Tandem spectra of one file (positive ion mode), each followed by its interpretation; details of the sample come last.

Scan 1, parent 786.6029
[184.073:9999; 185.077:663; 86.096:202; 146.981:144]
The ion is C44H85NO8P+. Likely class: Glycerophospholipids. (p = 1.00). Elutes at 576 s. Collision energy 22.5.
Peaks:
- 184.073: C5H15NO4P+

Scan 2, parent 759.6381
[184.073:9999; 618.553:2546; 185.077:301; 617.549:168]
C43H88N2O6P+; most likely C43H87N2O6P as [M+H]+. No structure assigned. Likely class: Sphingolipids. (p = 0.97). Elutes at 567 s. Collision energy 22.5.
Peaks:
- 184.073: C5H15NO4P+

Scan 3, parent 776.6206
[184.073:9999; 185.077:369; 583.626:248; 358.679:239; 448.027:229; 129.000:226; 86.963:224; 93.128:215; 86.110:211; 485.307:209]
phosphatidylcholine; PC 35:0; C43H86NO8P; [M+H]+. Elutes at 572 s. Collision energy 22.5.
Peaks:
- 184.073: C5H15NO4P+

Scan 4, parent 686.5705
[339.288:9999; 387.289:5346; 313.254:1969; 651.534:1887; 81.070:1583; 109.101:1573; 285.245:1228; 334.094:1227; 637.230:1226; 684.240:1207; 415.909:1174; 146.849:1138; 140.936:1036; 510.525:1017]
Fragments are those of a diacylglycerol. Mass fits DG 18:1_22:5, C43H72O5, as [M+NH4]+. Double-bond positions are not determined. Elutes at 583 s. Collision energy 22.5.
Peaks:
- 81.070: C6H9+
- 109.101: C8H13+
- 285.245: C20H31N+•
- 313.254: C22H33O+
- 339.288: C21H39O3+
- 387.289: C25H39O3+
- 510.525: C33H68NO2+
- 651.534: C43H71O4+

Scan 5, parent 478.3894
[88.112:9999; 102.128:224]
The ion is C29H52NO4+. (p = 0.97). Elutes at 566 s. Collision energy 22.5.
Peaks:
- 88.112: C5H14N+

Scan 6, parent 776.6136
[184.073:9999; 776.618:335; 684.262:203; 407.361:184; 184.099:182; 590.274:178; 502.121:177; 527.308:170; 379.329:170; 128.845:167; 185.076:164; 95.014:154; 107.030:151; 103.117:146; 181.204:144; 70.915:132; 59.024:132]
Lipid: PC 35:0 (C43H86NO8P, [M+H]+). Elutes at 581 s. Collision energy 22.5.
Peaks:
- 184.073: C5H15NO4P+
- 776.618: C43H87NO8P+ (precursor)

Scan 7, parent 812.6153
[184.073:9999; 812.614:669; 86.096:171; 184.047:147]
C46H87NO8P+; most likely C46H86NO8P as [M+H]+. No structure assigned. (p = 0.93). Elutes at 572 s. Collision energy 22.5.
Peaks:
- 184.073: C5H15NO4P+
- 812.614: C46H87NO8P+ (precursor)

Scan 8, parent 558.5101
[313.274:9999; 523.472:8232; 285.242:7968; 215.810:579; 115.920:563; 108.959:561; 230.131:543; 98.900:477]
diacylglycerol; DG 14:0_16:0; C33H64O5; [M+NH4]+. Branching and the place of the chain on the backbone are not determined. Elutes at 578 s. Collision energy 22.5.
Peaks:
- 285.242: C17H33O3+
- 313.274: C19H37O3+
- 523.472: C33H63O4+

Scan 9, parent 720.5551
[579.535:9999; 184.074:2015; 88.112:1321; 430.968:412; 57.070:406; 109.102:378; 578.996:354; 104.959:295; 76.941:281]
The ion is C39H79NO8P+. Likely class: Glycerophospholipids. (p = 1.00). Elutes at 569 s. Collision energy 22.5.
Peaks:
- 57.070: C4H9+
- 88.112: C5H14N+
- 184.074: C5H15NO4P+
- 579.535: C37H71O4+

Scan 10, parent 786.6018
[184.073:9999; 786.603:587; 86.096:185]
The ion is C44H85NO8P+. Likely class: Glycerophospholipids. (p = 1.00). Elutes at 567 s. Collision energy 22.5.
Peaks:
- 184.073: C5H15NO4P+
- 786.603: C44H85NO8P+ (precursor)

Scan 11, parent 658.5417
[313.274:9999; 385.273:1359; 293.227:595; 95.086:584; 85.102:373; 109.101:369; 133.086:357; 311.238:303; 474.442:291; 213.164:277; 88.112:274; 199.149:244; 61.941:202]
C41H72NO5+; most likely C41H68O5 as [M+NH4]+. No structure assigned. (p = 0.94). Elutes at 565 s. Collision energy 22.5.
Peaks:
- 95.086: C7H11+
- 293.227: C22H29+
- 313.274: C19H37O3+
- 385.273: C25H37O3+

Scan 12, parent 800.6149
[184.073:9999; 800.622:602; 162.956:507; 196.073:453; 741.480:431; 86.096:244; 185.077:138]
The ion is C45H87NO8P+. Likely class: Glycerophospholipids. (p = 1.00). Elutes at 574 s. Collision energy 22.5.
Peaks:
- 184.073: C5H15NO4P+
- 196.073: C6H15NO4P+
- 800.622: C45H87NO8P+ (precursor)

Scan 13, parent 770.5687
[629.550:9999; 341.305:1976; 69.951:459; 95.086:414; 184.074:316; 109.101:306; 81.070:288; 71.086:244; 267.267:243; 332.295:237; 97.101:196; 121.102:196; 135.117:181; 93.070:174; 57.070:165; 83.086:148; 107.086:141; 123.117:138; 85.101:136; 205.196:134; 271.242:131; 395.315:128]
phosphatidylethanolamine; PE 38:3; C43H80NO8P; [M+H]+. Elutes at 572 s. Collision energy 22.5.
Peaks:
- 95.086: C7H11+
- 341.305: C21H41O3+
- 629.550: C41H73O4+

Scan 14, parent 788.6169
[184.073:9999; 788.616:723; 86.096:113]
Lipid PC 36:1 (C44H86NO8P, [M+H]+); chains and positions are not fixed. (p = 0.97). Elutes at 566 s. Collision energy 22.5.
Peaks:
- 184.073: C5H15NO4P+
- 788.616: C44H87NO8P+ (precursor)

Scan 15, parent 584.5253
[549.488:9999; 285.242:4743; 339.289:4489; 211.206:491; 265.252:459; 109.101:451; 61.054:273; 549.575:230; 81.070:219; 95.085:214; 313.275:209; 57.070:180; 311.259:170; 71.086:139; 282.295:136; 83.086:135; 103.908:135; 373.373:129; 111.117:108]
diacylglycerol; DG 14:0_18:1; C35H66O5; [M+NH4]+. Elutes at 574 s. Collision energy 22.5.
Peaks:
- 109.101: C8H13+
- 211.206: C14H27O+
- 265.252: C18H33O+
- 285.242: C17H33O3+
- 339.289: C21H39O3+
- 549.488: C35H65O4+

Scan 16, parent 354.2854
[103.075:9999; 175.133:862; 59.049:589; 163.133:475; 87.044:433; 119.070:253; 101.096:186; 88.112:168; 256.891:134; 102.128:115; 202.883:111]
C17H40NO6+; most likely C17H36O6 as [M+NH4]+. No structure assigned. Likely class: Organooxygen compounds. (p = 0.93). Elutes at 564 s. Collision energy 22.5.
Peaks:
- 59.049: C3H7O+
- 87.044: C4H7O2+
- 103.075: C5H11O2+
- 163.133: C8H19O3+
- 175.133: C9H19O3+
Possible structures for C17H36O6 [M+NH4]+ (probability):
- CCCCOCCOCCOCOCCOCCOCCCC: 24%
- not listed: 76%

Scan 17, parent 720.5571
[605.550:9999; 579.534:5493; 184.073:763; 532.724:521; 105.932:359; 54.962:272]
The ion is C39H79NO8P+. Likely class: Glycerophospholipids. (p = 1.00). Elutes at 577 s. Collision energy 22.5.
Peaks:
- 184.073: C5H15NO4P+
- 579.534: C37H71O4+

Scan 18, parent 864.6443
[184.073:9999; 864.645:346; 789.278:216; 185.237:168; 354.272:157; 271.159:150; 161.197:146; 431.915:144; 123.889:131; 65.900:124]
Lipid: PC 42:5 (C50H90NO8P, [M+H]+). Elutes at 575 s. Collision energy 22.5.
Peaks:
- 184.073: C5H15NO4P+
- 864.645: C50H91NO8P+ (precursor)

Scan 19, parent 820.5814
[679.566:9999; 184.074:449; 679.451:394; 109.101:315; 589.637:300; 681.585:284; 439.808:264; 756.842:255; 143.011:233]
Lipid: PE 42:6 (C47H82NO8P, [M+H]+). Elutes at 579 s. Collision energy 22.5.
Peaks:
- 679.566: C45H75O4+

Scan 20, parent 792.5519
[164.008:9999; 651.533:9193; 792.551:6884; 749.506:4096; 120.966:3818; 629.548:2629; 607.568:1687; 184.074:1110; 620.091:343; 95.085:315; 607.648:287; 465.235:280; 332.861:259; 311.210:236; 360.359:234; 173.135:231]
The ion is C43H80NNaO8P+. Likely class: Glycerophospholipids. (p = 0.96). Elutes at 567 s. Collision energy 22.5.
Peaks:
- 164.008: C2H8NNaO4P+
- 749.506: C41H75NaO8P+
- 792.551: C43H80NNaO8P+ (precursor)

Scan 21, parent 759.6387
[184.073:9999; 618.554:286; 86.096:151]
Lipid SM 38:1;O2 (C43H87N2O6P, [M+H]+); chains and positions are not fixed. (p = 1.00). Elutes at 583 s. Collision energy 22.5.
Peaks:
- 184.073: C5H15NO4P+

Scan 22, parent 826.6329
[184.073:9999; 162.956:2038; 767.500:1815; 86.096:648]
C47H89NO8P+; most likely C47H88NO8P as [M+H]+. No structure assigned. Likely class: Glycerophospholipids. (p = 0.91). Elutes at 574 s. Collision energy 22.5.
Peaks:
- 86.096: C5H12N+
- 184.073: C5H15NO4P+

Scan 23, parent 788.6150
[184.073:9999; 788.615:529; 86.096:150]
Lipid PC 36:1 (C44H86NO8P, [M+H]+); chains and positions are not fixed. (p = 0.97). Elutes at 573 s. Collision energy 22.5.
Peaks:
- 184.073: C5H15NO4P+
- 788.615: C44H87NO8P+ (precursor)

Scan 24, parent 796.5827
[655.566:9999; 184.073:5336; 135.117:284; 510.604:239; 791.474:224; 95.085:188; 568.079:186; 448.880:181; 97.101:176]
The ion is C45H83NO8P+. Likely class: Glycerophospholipids. (p = 0.99). Elutes at 573 s. Collision energy 22.5.
Peaks:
- 184.073: C5H15NO4P+
- 655.566: C43H75O4+

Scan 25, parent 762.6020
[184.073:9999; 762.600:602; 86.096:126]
C42H85NO8P+; most likely C42H84NO8P as [M+H]+. No structure assigned. Likely class: Glycerophospholipids. (p = 0.99). Elutes at 579 s. Collision energy 22.5.
Peaks:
- 184.073: C5H15NO4P+
- 762.600: C42H85NO8P+ (precursor)

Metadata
Organism: Homo sapiens
Mass spectrometer: Thermo Q Exactive Orbitrap
Method: Reversed phase; Acquity CSH C18 (100 x 2.1mm, 1.7um)
Treatment: desaturase inhibitor
Material: HepG2 cells
Strain: HepG2
Time: 24 h
Sample metadata: variable: SDC_i
Title: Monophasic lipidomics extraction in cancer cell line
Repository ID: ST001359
